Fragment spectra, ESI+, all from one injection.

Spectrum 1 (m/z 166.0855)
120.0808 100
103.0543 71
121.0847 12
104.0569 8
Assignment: Best structure, with high confidence: Phenylalanine, NC(Cc1ccccc1)C(=O)O (C9H11NO2, [M+H]+). Confidence 0.93. RT 0.5 min.
Structure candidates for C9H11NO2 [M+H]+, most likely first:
  Phenylalanine, NC(Cc1ccccc1)C(=O)O, p=0.93
  none of these, p=0.07
Assigned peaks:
  120.0808 C8H10N+ phenylalanine immonium
  103.0543 C8H7+

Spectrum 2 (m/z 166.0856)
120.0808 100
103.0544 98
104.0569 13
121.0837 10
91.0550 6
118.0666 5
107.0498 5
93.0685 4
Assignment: Phenylalanine, C9H11NO2, [M+H]+, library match (level 2). SMILES NC(Cc1ccccc1)C(=O)O. RT 0.6 min.
Assigned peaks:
  120.0808 C8H10N+ phenylalanine immonium
  118.0666 C8H8N+
  107.0498 C7H7O+
  103.0544 C8H7+
  93.0685 C7H9+ from *Cc1ccccc1
  91.0550 C7H7+ benzyl/tropylium

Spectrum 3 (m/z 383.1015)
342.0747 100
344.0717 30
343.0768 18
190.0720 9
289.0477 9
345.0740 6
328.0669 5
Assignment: Composition C18H16ClN6O2+; not identified further. Likely class: Benzene and substituted derivatives. Confidence 0.95. RT 7.4 min.
Assigned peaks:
  342.0747 C16H13ClN5O2+
  289.0477 C13H10ClN4O2+

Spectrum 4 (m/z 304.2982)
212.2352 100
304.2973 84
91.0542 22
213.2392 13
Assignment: Benzododecinium, CCCCCCCCCCCC[N+](C)(C)Cc1ccccc1 or a close isomer (C21H38N, [M]+). Confidence 0.97. RT 7.5 min.
Structure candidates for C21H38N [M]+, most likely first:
  Benzododecinium, CCCCCCCCCCCC[N+](C)(C)Cc1ccccc1, p=0.97
  none of these, p=0.03
Assigned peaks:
  304.2973 C21H38N+ (precursor)
  212.2352 C14H30N+
  91.0542 C7H7+

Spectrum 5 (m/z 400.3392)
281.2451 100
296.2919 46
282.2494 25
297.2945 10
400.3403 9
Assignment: Composition C23H46NO4+; not identified further. Confidence 0.98. RT 7.5 min.
Assigned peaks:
  400.3403 C23H46NO4+ (precursor)
  296.2919 C19H38NO+
  281.2451 C18H33O2+

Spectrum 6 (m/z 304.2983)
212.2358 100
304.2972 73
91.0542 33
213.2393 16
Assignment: Benzododecinium, CCCCCCCCCCCC[N+](C)(C)Cc1ccccc1 or a close isomer (C21H38N, [M]+). Likely class: Benzene and substituted derivatives. Confidence 0.97. RT 7.5 min.
Structure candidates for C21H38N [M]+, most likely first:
  Benzododecinium, CCCCCCCCCCCC[N+](C)(C)Cc1ccccc1, p=0.97
  none of these, p=0.03
Assigned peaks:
  304.2972 C21H38N+ (precursor)
  212.2358 C14H30N+
  91.0542 C7H7+

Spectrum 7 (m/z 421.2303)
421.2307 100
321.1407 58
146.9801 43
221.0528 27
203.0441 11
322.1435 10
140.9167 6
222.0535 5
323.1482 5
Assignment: Ion C18H39NaO7P+, likely [M+Na]+ of C18H39O7P; structure open. Confidence 0.99. RT 7.8 min.
Structure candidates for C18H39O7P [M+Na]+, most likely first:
  Tri(butoxyethyl)phosphate, CCCCOCCOP(=O)(OCCOCCCC)OCCOCCCC, p=0.17
  none of these, p=0.83
Assigned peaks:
  421.2307 C18H39NaO7P+ (precursor)
  321.1407 C12H27NaO6P+
  203.0441 C6H13NaO4P+
  146.9801 C2H5NaO4P+

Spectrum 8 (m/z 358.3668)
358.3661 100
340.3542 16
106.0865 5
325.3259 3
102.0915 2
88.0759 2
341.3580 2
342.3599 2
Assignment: Composition C22H48NO2+; not identified further. Confidence 1.00. RT 8.4 min.
Assigned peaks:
  358.3661 C22H48NO2+ (precursor)
  340.3542 C22H46NO+

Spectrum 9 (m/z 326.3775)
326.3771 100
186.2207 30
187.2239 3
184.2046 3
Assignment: Didecyl-dimethylammonium, CCCCCCCCCC[N+](C)(C)CCCCCCCCCC or a close isomer (C22H48N, [M]+). Likely class: Organonitrogen compounds. Confidence 0.96. RT 8.6 min.
Structure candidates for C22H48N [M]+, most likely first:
  Didecyl-dimethylammonium, CCCCCCCCCC[N+](C)(C)CCCCCCCCCC, p=0.96
  none of these, p=0.04
Assigned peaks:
  326.3771 C22H48N+ (precursor)
  186.2207 C12H28N+
  184.2046 C12H26N+

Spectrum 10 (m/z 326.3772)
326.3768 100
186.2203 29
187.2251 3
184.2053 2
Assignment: Didecyl-dimethylammonium, CCCCCCCCCC[N+](C)(C)CCCCCCCCCC or a close isomer (C22H48N, [M]+). Confidence 0.96. RT 8.6 min.
Structure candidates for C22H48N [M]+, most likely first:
  Didecyl-dimethylammonium, CCCCCCCCCC[N+](C)(C)CCCCCCCCCC, p=0.96
  none of these, p=0.04
Assigned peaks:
  326.3768 C22H48N+ (precursor)
  186.2203 C12H28N+
  184.2053 C12H26N+

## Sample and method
Source given for the study: Homo sapiens
MS platform: maXis
Preparation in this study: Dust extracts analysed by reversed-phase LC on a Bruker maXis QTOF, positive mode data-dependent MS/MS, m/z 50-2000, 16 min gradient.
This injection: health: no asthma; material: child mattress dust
Project: Mattress Dust
